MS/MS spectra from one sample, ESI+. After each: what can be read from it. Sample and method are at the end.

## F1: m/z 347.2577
329.2471 (100, C22H33O2+ (H2O lost)), 255.2106 (86, C19H27+ (C3H8O3 lost)), 161.1326 (48, C12H17+), 81.0701 (39, C6H9+), 193.1218 (32, C12H17O2+), 147.1171 (31, C11H15+), 175.1480 (29, C13H19+), 107.0854 (21, C8H11+), 311.2366 (20, C22H31O+ (2 H2O lost)), 173.1323 (20, C13H17+)
What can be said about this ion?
The ion is C22H35O3+. Estimated probability 1.00. RT 4.6 min.
Chance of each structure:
- CC1C(=O)OC2CC3C4CCC5CC(O)CCC5(C)C4CCC3(C)C21 as [M+H]+: 0.13
- Dinordeoxycholic acid, CC(C(=O)O)C1CCC2C3CCC4CC(O)CCC4(C)C3CC(O)C12C as [M+H-H2O]+: 0.06
- Bis-nor-chenodeoxycholic-acid, CC(C(=O)O)C1CCC2C3C(O)CC4CC(O)CCC4(C)C3CCC12C as [M+H-H2O]+: 0.04
- not listed: 0.77

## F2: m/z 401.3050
383.2934 (100, C26H39O2+ (H2O lost)), 401.3070 (99, C26H41O3+ (precursor)), 159.1169 (47, C12H15+), 95.0857 (41, C7H11+), 145.1012 (39, C11H13+), 81.0702 (39, C6H9+), 365.2848 (34, C26H37O+ (2 H2O lost)), 107.0855 (33, C8H11+), 93.0700 (33, C7H9+), 211.1483 (30, C16H19+)
What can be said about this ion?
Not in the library, but it fragments like Alfaxalone (CC(=O)C1CCC2C3CCC4CC(O)CCC4(C)C3C(=O)CC12C) offset by +68.0626 = +C5H8. Likely C26H40O3, observed as [M+H]+. Treat the relationship as a lead only. RT 3.9 min.

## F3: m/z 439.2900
59.0496 (100, C3H7O+), 131.0703 (83, C6H11O3+), 103.0754 (21, C5H11O2+), 107.0853 (11, C8H11+), 95.0857 (10, C7H11+), 157.1006 (9, C12H13+), 109.1014 (8, C8H13+), 81.0701 (7, C6H9+), 159.1165 (7, C12H15+), 121.1007 (6, C9H13+)
What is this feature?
Likely formula C21H42O9 ([M+H]+, ion C21H43O9+). Class: Organooxygen compounds. Estimated probability 0.94. RT 4.3 min.
Chance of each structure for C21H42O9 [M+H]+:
- CC(O)COC(C)COC(C)COC(C)COC(C)COC(C)COC(C)C(=O)O (in silico): 0.17
- CC(O)COC(C)COC(C)COC(C)COC(C)COC(C)COCCC(=O)O: 0.08
- not listed: 0.75

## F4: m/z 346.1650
268.1334 (100, C17H18NO2+ (C2H6O3 lost)), 60.0448 (86, C2H6NO+), 256.1330 (81, C16H18NO2+ (C3H6O3 lost)), 346.1648 (65, C19H24NO5+ (precursor)), 286.1438 (55, C17H20NO3+ (C2H4O2 lost)), 238.1228 (44, C16H16NO+), 250.1230 (36, C17H16NO+ (C2H8O4 lost)), 292.1329 (35, C19H18NO2+ (3 H2O lost)), 310.1430 (27, C19H20NO3+ (2 H2O lost)), 282.1485 (24, C18H20NO2+ (CH2O2 + H2O lost))
Which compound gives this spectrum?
Likely formula C19H23NO5 ([M+H]+, ion C19H24NO5+). Estimated probability 0.72. RT 3.8 min.

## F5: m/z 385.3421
367.3323 (100, C22H43N2O2+ (H2O lost)), 350.3055 (91, C22H40NO2+ (H2O + NH3 lost)), 72.0811 (50, C4H10N+), 385.3427 (27, C22H45N2O3+ (precursor)), 368.3361 (14), 109.1013 (8, C8H13+), 95.0856 (8, C7H11+), 81.0700 (7, C6H9+), 73.0652 (6, C4H9O+), 351.3100 (6)
Annotation?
Likely formula C22H44N2O3 ([M+H]+, ion C22H45N2O3+). Estimated probability 0.98. RT 4.9 min.

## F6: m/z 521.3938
84.0809 (100, C5H10N+), 521.3947 (86, C30H53N2O5+ (precursor)), 129.1022 (75, C6H13N2O+), 130.0864 (51, C6H12NO2+), 147.1130 (44, C6H15N2O2+), 503.3829 (41, C30H51N2O4+ (H2O lost)), 485.3744 (36, C30H49N2O3+ (2 H2O lost)), 81.0700 (17, C6H9+), 159.1170 (10, C12H15+), 149.1324 (9, C11H17+)
What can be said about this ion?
Likely formula C30H52N2O5 ([M+H]+, ion C30H53N2O5+). Class: Steroids and steroid derivatives. Estimated probability 0.96. RT 4.0 min.

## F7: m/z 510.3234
120.0478 (100, C4H10NOS+), 103.0212 (66, C4H7OS+), 78.0374 (62, C2H8NS+), 337.2522 (39), 414.2811 (33, C26H40NOS+ (C2H8O4 lost)), 432.2941 (31, C26H42NO2S+ (C2H6O3 lost)), 160.0792 (24, C7H14NOS+), 161.1322 (19, C12H17+), 319.2416 (18), 202.0897 (16, C9H16NO2S+)
Best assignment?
Likely formula C28H47NO5S ([M+H]+, ion C28H48NO5S+). Estimated probability 0.96. RT 4.7 min.
Chance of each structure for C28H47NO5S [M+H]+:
- CC(=O)SCCNC(=O)CCC(C)C1CCC2C3C(O)C(O)C4CC(O)CCC4(C)C3CCC12C (in silico): 0.15
- CC(=O)NCCSC(=O)CCC(C)C1CCC2C3C(O)C(O)C4CC(O)CCC4(C)C3CCC12C (in silico): 0.05
- not listed: 0.80

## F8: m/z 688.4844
131.0703 (100, C6H11O3+), 59.0496 (94, C3H7O+), 103.0753 (18, C5H11O2+), 117.0912 (14, C6H13O2+), 447.3499 (3), 175.1325 (3), 623.1931 (3), 340.0628 (3), 229.2052 (2), 77.8873 (2)
Best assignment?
Likely formula C33H66O13 ([M+NH4]+, ion C33H70NO13+). Estimated probability 0.96. RT 5.6 min.
Chance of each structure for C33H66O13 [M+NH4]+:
- CC(O)COC(C)COC(C)COC(C)COC(C)COC(C)COC(C)COC(C)COC(C)COC(C)COC(C)C(=O)O (in silico): 0.10
- CC(O)COC(C)COC(C)COC(C)COC(C)COC(C)COC(C)COC(C)COC(C)COC(C)COCCC(=O)O: 0.08
- not listed: 0.82

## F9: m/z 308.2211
308.2215 (100, C18H30NO3+ (precursor)), 290.2113 (25, C18H28NO2+ (H2O lost)), 263.0803 (2), 291.2152 (2), 95.0856 (2, C7H11+), 216.1017 (2), 81.0700 (1, C6H9+), 93.0702 (1, C7H9+), 109.0648 (1, C7H9O+), 262.2168 (1, C17H28NO+ (CH2O2 lost))
Identity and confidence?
The ion is C18H30NO3+. Estimated probability 0.99. RT 3.9 min.

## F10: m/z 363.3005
363.3014 (100, C22H39N2O2+ (precursor)), 346.2741 (45, C22H36NO2+ (NH3 lost)), 81.0700 (39, C6H9+), 72.0812 (28, C4H10N+), 67.0546 (16, C5H7+), 147.0804 (11, C10H11O+), 69.0703 (9, C5H9+), 275.1571 (9), 153.0911 (8, C9H13O2+), 123.1162 (8, C9H15+)
What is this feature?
Tentative composition C22H39N2O2+. Estimated probability 0.88. RT 4.4 min.

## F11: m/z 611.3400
344.1734 (100, C19H24N2O4+•), 468.2497 (99, C26H34N3O5+), 301.1541 (41, C17H21N2O3+), 343.1656 (33, C19H23N2O4+), 593.3338 (28, C33H45N4O6+ (H2O lost)), 329.1480 (10), 180.1017 (10, C10H14NO2+), 587.6068 (9), 469.2505 (9), 297.3510 (8)
Annotation?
Likely formula C33H46N4O7 ([M+H]+, ion C33H47N4O7+). Estimated probability 0.93. RT 3.7 min.

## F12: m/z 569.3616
134.0272 (100, C4H8NO2S+), 56.0501 (45, C3H6N+), 569.3614 (14, C30H53N2O6S+ (precursor)), 88.0219 (12, C3H6NS+), 337.2523 (8, C16H37N2O3S+), 551.3479 (7), 406.2499 (6), 75.1084 (5)
Annotation?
Likely formula C30H52N2O6S ([M+H]+, ion C30H53N2O6S+). Class: Steroids and steroid derivatives. Estimated probability 0.95. RT 3.7 min.

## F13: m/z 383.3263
365.3164 (100, C22H41N2O2+ (H2O lost)), 72.0811 (74, C4H10N+), 348.2899 (70, C22H38NO2+ (H2O + NH3 lost)), 70.0654 (20, C4H8N+), 81.0701 (12, C6H9+), 95.0855 (12, C7H11+), 366.3200 (11), 109.1012 (7, C8H13+), 93.0700 (7, C7H9+), 67.0546 (7, C5H7+)
Identity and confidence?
Likely formula C22H42N2O3 ([M+H]+, ion C22H43N2O3+). Estimated probability 0.98. RT 4.6 min.

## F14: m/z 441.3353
177.1638 (100, C13H21+), 121.1013 (90, C9H13+), 95.0856 (86, C7H11+), 109.1012 (58, C8H13+), 149.1326 (56, C11H17+), 159.1171 (52, C12H15+), 441.3376 (48, C29H45O3+ (precursor)), 133.1011 (45, C10H13+), 173.1326 (43, C13H17+), 135.1170 (39, C10H15+)
Best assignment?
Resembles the [M+H-2H2O]+ spectrum of Obeticholic acid (CCC1C(O)C2C3CCC(C(C)CCC(=O)O)C3(C)CCC2C2(C)CCC(O)CC12, m/z 385.3101); the precursor differs by +C3H4O. Ion formula C29H45O3+. The link is tentative. RT 5.4 min.

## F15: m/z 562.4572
562.4578 (100, C33H60N3O4+ (precursor)), 432.3474 (41, C27H46NO3+), 414.3353 (12, C27H44NO2+), 114.0911 (6, C6H12NO+), 396.3249 (6), 544.4457 (6, C33H58N3O3+ (H2O lost)), 433.3520 (5), 100.0755 (3, C5H10NO+), 171.1492 (3, C9H19N2O+), 112.0756 (3, C6H10NO+)
What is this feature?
[M+H]+ of C33H59N3O4: N-acetyl-spermidine-CDCA, CC(=O)NCCCCNCCCNC(=O)CCC(C)C1CCC2C3C(O)CC4CC(O)CCC4(C)C3CCC12C, or an isomer much like it. Estimated probability 0.96. RT 4.0 min.
Chance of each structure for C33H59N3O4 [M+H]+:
- CC(=O)NCCCCNCCCNC(=O)CCC(C)C1CCC2C3CCC4CC(O)CCC4(C)C3CC(O)C12C: 0.18
- CC(=O)NCCCCNCCCNC(=O)CCC(C)C1CCC2C3CC(O)C4CC(O)CCC4(C)C3CCC12C: 0.15
- N-acetyl-spermidine-CDCA, CC(=O)NCCCCNCCCNC(=O)CCC(C)C1CCC2C3C(O)CC4CC(O)CCC4(C)C3CCC12C: 0.11
- not listed: 0.56

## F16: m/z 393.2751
70.0654 (100, C4H8N+), 357.2547 (46, C22H33N2O2+ (2 H2O lost)), 375.2640 (44, C22H35N2O3+ (H2O lost)), 393.2772 (39, C22H37N2O4+ (precursor)), 87.0919 (38, C4H11N2+), 88.0759 (20, C4H10NO+), 121.1010 (16, C9H13+), 93.0699 (16, C7H9+), 81.0703 (10, C6H9+), 107.0858 (10, C8H11+)
What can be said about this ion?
Likely formula C22H36N2O4 ([M+H]+, ion C22H37N2O4+). Estimated probability 0.83. RT 4.2 min.

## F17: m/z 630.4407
131.0704 (100, C6H11O3+), 59.0496 (97, C3H7O+), 103.0753 (18, C5H11O2+), 117.0913 (13, C6H13O2+), 189.1131 (3)
Annotation?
Likely formula C30H60O12 ([M+NH4]+, ion C30H64NO12+). Estimated probability 0.96. RT 5.3 min.
Chance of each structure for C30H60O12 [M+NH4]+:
- CC(O)COC(C)COC(C)COC(C)COC(C)COC(C)COC(C)COC(C)COC(C)COC(C)C(=O)O (in silico): 0.11
- CC(O)COC(C)COC(C)COC(C)COC(C)COC(C)COC(C)COC(C)COC(C)COCCC(=O)O: 0.04
- not listed: 0.85

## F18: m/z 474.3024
120.0478 (100, C4H10NOS+), 474.3042 (61, C28H44NO3S+ (precursor)), 337.2529 (52, C24H33O+), 78.0374 (51, C2H8NS+), 432.2934 (45, C26H42NO2S+ (C2H2O lost)), 103.0213 (44, C4H7OS+), 161.1326 (42, C12H17+), 414.2826 (35, C26H40NOS+ (C2H4O2 lost)), 159.1170 (29, C12H15+), 147.1170 (26, C11H15+)
Annotation?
Tentative composition C28H44NO3S+. Estimated probability 0.50. RT 4.8 min.

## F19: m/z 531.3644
531.3677 (100, C30H52NaO6+ (precursor)), 379.2457 (13, C20H36NaO5+), 323.1836 (4, C16H28NaO5+), 382.3086 (4), 309.1647 (3)
What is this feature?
The ion is C30H52NaO6+. Estimated probability 0.95. RT 5.0 min.

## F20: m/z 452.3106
452.3124 (100, C24H42N3O5+ (precursor)), 110.0714 (78, C5H8N3+), 156.0768 (33, C6H10N3O2+), 406.3080 (13, C23H40N3O3+ (CH2O2 lost)), 112.0872 (5, C5H10N3+), 109.1011 (5, C8H13+), 434.3539 (5), 95.0605 (5, C5H7N2+), 119.0853 (4, C9H11+), 135.1172 (4, C10H15+)
Which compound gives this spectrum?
Likely formula C24H41N3O5 ([M+H]+, ion C24H42N3O5+). Class: Carboxylic acids and derivatives. Estimated probability 0.91. RT 4.0 min.
Chance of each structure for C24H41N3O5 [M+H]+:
- O=C(O)CCCCCCCCCCCCCCCCC(=O)NC(Cc1cnc[nH]1)C(=O)O (in silico): 0.12
- O=C(CCCCCCCC1OC1CCCCCCCCO)NC(Cc1cnc[nH]1)C(=O)O (in silico): 0.04
- not listed: 0.84

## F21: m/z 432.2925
78.0374 (100, C2H8NS+), 432.2928 (97, C26H42NO2S+ (precursor)), 414.2816 (51, C26H40NOS+ (H2O lost)), 161.1325 (49, C12H17+), 337.2523 (43, C24H33O+ (C2H9NOS lost)), 159.1168 (35, C12H15+), 160.0790 (34, C7H14NOS+), 319.2420 (26, C24H31+), 147.1168 (26, C11H15+), 175.1482 (24, C13H19+)
What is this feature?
Tentative composition C26H42NO2S+. Class: Steroids and steroid derivatives. Estimated probability 0.84. RT 4.6 min.

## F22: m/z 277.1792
277.1796 (100, C17H25O3+ (precursor)), 231.1746 (76, C16H23O+ (CH2O2 lost)), 123.0804 (61, C8H11O+), 121.1011 (50, C9H13+), 109.0646 (33, C7H9O+), 213.1633 (32, C16H21+ (CH2O2 + H2O lost)), 93.0702 (19, C7H9+), 81.0702 (17, C6H9+), 135.1169 (16, C10H15+), 107.0855 (15, C8H11+)
What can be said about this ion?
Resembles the [M+H-H2O]+ spectrum of a known compound (C=C1CCC2C(C)(C(=O)O)CCCC2(C)C1CCC(=CCO)CO, m/z 319.2268); the precursor differs by -C3H6. That gives C17H25O3+. Treat the relationship as a lead only. RT 4.6 min.

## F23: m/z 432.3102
373.2740 (100, C24H37O3+ (C2H5NO lost)), 355.2635 (63, C24H35O2+ (C2H7NO2 lost)), 159.1169 (36, C12H15+), 391.2842 (20, C24H39O4+ (C2H3N lost)), 374.2769 (14), 161.1328 (11, C12H17+), 337.2525 (10, C24H33O+ (C2H9NO3 lost)), 133.1011 (10, C10H13+), 105.0701 (10, C8H9+), 147.1169 (10, C11H15+)
What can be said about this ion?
The ion is C26H42NO4+. This ion alone may not settle the call. Estimated probability 0.90. RT 5.2 min.

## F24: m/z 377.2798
359.2700 (100, C22H35N2O2+ (H2O lost)), 72.0811 (79, C4H10N+), 342.2424 (47, C22H32NO2+ (H2O + NH3 lost)), 377.2798 (46, C22H37N2O3+ (precursor)), 121.1014 (27, C9H13+), 271.1689 (25), 93.0699 (19, C7H9+), 253.1593 (18), 225.1639 (17), 81.0700 (16, C6H9+)
What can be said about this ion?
Likely formula C22H36N2O3 ([M+H]+, ion C22H37N2O3+). Estimated probability 0.94. RT 4.3 min.

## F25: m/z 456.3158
131.0703 (100, C6H11O3+), 59.0496 (72, C3H7O+), 103.0753 (16, C5H11O2+), 117.0908 (2)
Identity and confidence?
Likely formula C21H42O9 ([M+NH4]+, ion C21H46NO9+). Estimated probability 0.99. RT 4.3 min.
Chance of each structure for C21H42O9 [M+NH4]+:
- CC(O)COC(C)COC(C)COC(C)COC(C)COC(C)COC(C)C(=O)O (in silico): 0.15
- CC(O)COC(C)COC(C)COC(C)COC(C)COC(C)COCCC(=O)O: 0.05
- not listed: 0.80

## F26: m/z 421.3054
403.2960 (100, C24H39N2O3+ (H2O lost)), 114.0914 (80, C6H12NO+), 131.1185 (27, C6H15N2O+), 255.1752 (22), 421.3100 (21, C24H41N2O4+ (precursor)), 344.2592 (19, C22H34NO2+ (C2H7NO2 lost)), 72.0813 (19, C4H10N+), 95.0859 (18, C7H11+), 67.0548 (18, C5H7+), 70.0657 (17, C4H8N+)
Identity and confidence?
Likely formula C24H40N2O4 ([M+H]+, ion C24H41N2O4+). Estimated probability 0.79. RT 5.2 min.

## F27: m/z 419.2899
180.1021 (100, C10H14NO2+), 114.0915 (35, C6H12NO+), 419.2912 (32, C24H39N2O4+ (precursor)), 401.2815 (21, C24H37N2O3+ (H2O lost)), 93.0702 (21, C7H9+), 253.1590 (18), 131.1183 (10, C6H15N2O+), 79.0547 (10, C6H7+), 107.0862 (9, C8H11+), 121.1017 (9, C9H13+)
What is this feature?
The ion is C24H39N2O4+. Estimated probability 1.00. RT 3.9 min.

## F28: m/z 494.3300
120.0478 (100, C4H10NOS+), 78.0375 (65, C2H8NS+), 103.0213 (62, C4H7OS+), 416.2974 (45, C26H42NOS+ (C2H6O3 lost)), 458.3084 (38, C28H44NO2S+ (2 H2O lost)), 452.3192 (28, C26H46NO3S+ (C2H2O lost)), 339.2689 (28, C24H35O+), 161.1328 (16, C12H17+), 321.2583 (16), 147.1169 (16, C11H15+)
What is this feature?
Likely formula C28H47NO4S ([M+H]+, ion C28H48NO4S+). Estimated probability 0.93. RT 5.3 min.

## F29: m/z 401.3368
401.3381 (100, C22H45N2O4+ (precursor)), 72.0811 (73, C4H10N+), 366.2998 (25, C22H40NO3+ (H2O + NH3 lost)), 95.0856 (16, C7H11+), 383.3322 (15), 81.0702 (12, C6H9+), 365.3164 (11, C22H41N2O2+ (2 H2O lost)), 109.1014 (11, C8H13+), 384.3115 (10, C22H42NO4+ (NH3 lost)), 348.2905 (9, C22H38NO2+ (2 H2O + NH3 lost))
Best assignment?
Likely formula C22H44N2O4 ([M+H]+, ion C22H45N2O4+). Estimated probability 0.96. RT 4.2 min.

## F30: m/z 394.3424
100.0758 (100, C5H10NO+), 394.3432 (86, C23H44N3O2+ (precursor)), 278.2481 (13, C18H32NO+), 72.0810 (3), 377.3177 (3), 171.1497 (2), 255.2110 (2)
Which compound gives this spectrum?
Likely formula C23H43N3O2 ([M+H]+, ion C23H44N3O2+). Estimated probability 0.98. RT 4.9 min.
Chance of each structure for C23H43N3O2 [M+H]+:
- CCCCCC=CCC=CCCCC(=O)NCCCCNCCCNC(C)=O (in silico): 0.15
- not listed: 0.85

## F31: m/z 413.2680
255.2108 (100, C19H27+), 161.1327 (33, C12H17+), 413.2669 (28, C26H37O4+ (precursor)), 395.2574 (27, C26H35O3+ (H2O lost)), 173.1321 (21, C13H17+), 159.1171 (18, C12H15+), 81.0702 (16), 147.1169 (15, C11H15+), 175.1478 (15, C13H19+), 149.1326 (13, C11H17+)
Best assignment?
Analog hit: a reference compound | CC(C=CC(=O)O)C1CCC2C3C(O)CC4CC(O)CCC4(C)C3CCC12C | [M+H-2H2O]+ | delta +58.0055 | +C2H2O2. Ion formula C26H37O4+. The link is tentative. RT 4.8 min.

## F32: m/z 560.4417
560.4421 (100, C33H58N3O4+ (precursor)), 430.3313 (54, C27H44NO3+), 112.0757 (23, C6H10NO+), 431.3365 (7), 412.3229 (7, C27H42NO2+), 114.0914 (7, C6H12NO+), 542.4315 (4, C33H56N3O3+ (H2O lost)), 112.1121 (2), 543.4189 (2), 84.0446 (1)
Identity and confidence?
Likely formula C33H57N3O4 ([M+H]+, ion C33H58N3O4+). Estimated probability 0.73. RT 4.1 min.
Chance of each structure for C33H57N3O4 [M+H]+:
- CC(=O)NCCCCNCCCNC(=O)CC=C(C)C1CCC2C3C(O)CC4CC(O)CCC4(C)C3CCC12C (in silico): 0.17
- not listed: 0.83

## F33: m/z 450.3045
433.2775 (100, C26H41O3S+ (NH3 lost)), 432.2927 (84, C26H42NO2S+ (H2O lost)), 450.3018 (67, C26H44NO3S+ (precursor)), 387.2354 (30, C24H35O2S+ (C2H9NO lost)), 114.0372 (26, C5H8NS+), 434.2799 (17), 113.0420 (16, C6H9S+), 355.2637 (16, C24H35O2+ (C2H9NOS lost)), 353.2487 (14, C24H33O2+ (C2H11NOS lost)), 78.0375 (9, C2H8NS+)
Which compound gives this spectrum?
Tentative composition C26H44NO3S+. Estimated probability 0.70. RT 4.5 min.

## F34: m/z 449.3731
432.3471 (100, C27H46NO3+ (NH3 lost)), 449.3737 (95, C27H49N2O3+ (precursor)), 414.3373 (45, C27H44NO2+ (H2O + NH3 lost)), 396.3270 (17, C27H42NO+ (2 H2O + NH3 lost)), 431.3684 (15), 112.0757 (13, C6H10NO+), 433.3481 (9), 415.3400 (6), 413.3544 (6, C27H45N2O+ (2 H2O lost)), 58.0656 (5, C3H8N+)
Which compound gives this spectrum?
Likely formula C27H48N2O3 ([M+H]+, ion C27H49N2O3+). Class: Steroids and steroid derivatives. Estimated probability 0.97. RT 4.0 min.
Chance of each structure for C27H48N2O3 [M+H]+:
- CC(CCC(=O)NCCCN)C1CCC2C3CC(O)C4CC(O)CCC4(C)C3CCC12C (in silico): 0.11
- CC(CCC(=O)NCCCN)C1CCC2C3CCC4CC(O)CCC4(C)C3CC(O)C12C (in silico): 0.09
- not listed: 0.80

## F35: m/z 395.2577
255.2107 (100, C19H27+), 395.2564 (41, C26H35O3+ (precursor)), 161.1325 (36, C12H17+), 173.1324 (20, C13H17+), 159.1169 (16, C12H15+), 141.0544 (15, C7H9O3+), 135.1166 (13, C10H15+), 147.1171 (12, C11H15+), 256.2153 (11), 81.0702 (11, C6H9+)
Annotation?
The ion is C26H35O3+. This ion alone may not settle the call. Estimated probability 0.94. Possibly an in-source product of F31. RT 4.9 min.

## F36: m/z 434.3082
416.2974 (100, C26H42NOS+ (H2O lost)), 78.0375 (68, C2H8NS+), 161.1327 (36, C12H17+), 434.3119 (35, C26H44NO2S+ (precursor)), 339.2691 (34, C24H35O+ (C2H9NOS lost)), 147.1169 (25, C11H15+), 356.2681 (24), 135.1174 (24, C10H15+), 215.1805 (24, C16H23+), 149.1327 (24, C11H17+)
What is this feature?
Tentative composition C26H44NO2S+. Estimated probability 0.77. RT 5.2 min.
Chance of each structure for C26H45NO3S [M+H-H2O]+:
- CC(CCC(=O)NCCS)C1CCC2C3C(O)CC4CC(O)CCC4(C)C3CCC12C (in silico): 0.13
- not listed: 0.87

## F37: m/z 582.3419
146.0599 (100, C9H8NO+), 192.0653 (65, C10H10NO3+), 174.0553 (46, C10H8NO2+), 488.2447 (8), 225.7505 (8), 466.9505 (8), 511.0156 (7)
What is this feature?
Likely formula C34H47NO7 ([M+H]+, ion C34H48NO7+). Estimated probability 0.94. RT 5.6 min.
Chance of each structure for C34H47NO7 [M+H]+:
- CC(CCC(=O)O)C1CCC2C3C(O)CC4CC(OC(=O)CC5C(=O)Nc6ccccc65)CCC4(C)C3CC(O)C12C (in silico): 0.17
- not listed: 0.83

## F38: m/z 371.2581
353.2477 (100, C24H33O2+ (H2O lost)), 371.2572 (89, C24H35O3+ (precursor)), 335.2372 (42, C24H31O+ (2 H2O lost)), 107.0855 (28, C8H11+), 159.1173 (26, C12H15+), 157.1011 (25, C12H13+), 81.0702 (24, C6H9+), 95.0855 (24, C7H11+), 325.2506 (15), 93.0700 (14, C7H9+)
Best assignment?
Level 3: related to the [M+H-H2O]+ ion of Deoxycholic acid, CC(CCC(=O)O)C1CCC2C3CCC4CC(O)CCC4(C)C3CC(O)C12C, with -H4 (-4.0313 Da). Ion formula C24H35O3+. The scaffold is a hypothesis. RT 4.6 min.

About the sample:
Organism or sample type: Rattus norvegicus
Instrument: Q Exactive
Preparation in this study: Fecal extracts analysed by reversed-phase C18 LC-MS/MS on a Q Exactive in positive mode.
Sample metadata: material: feces; treatment: prebiotic diet
Study: ONR Primary - Rat - fecal
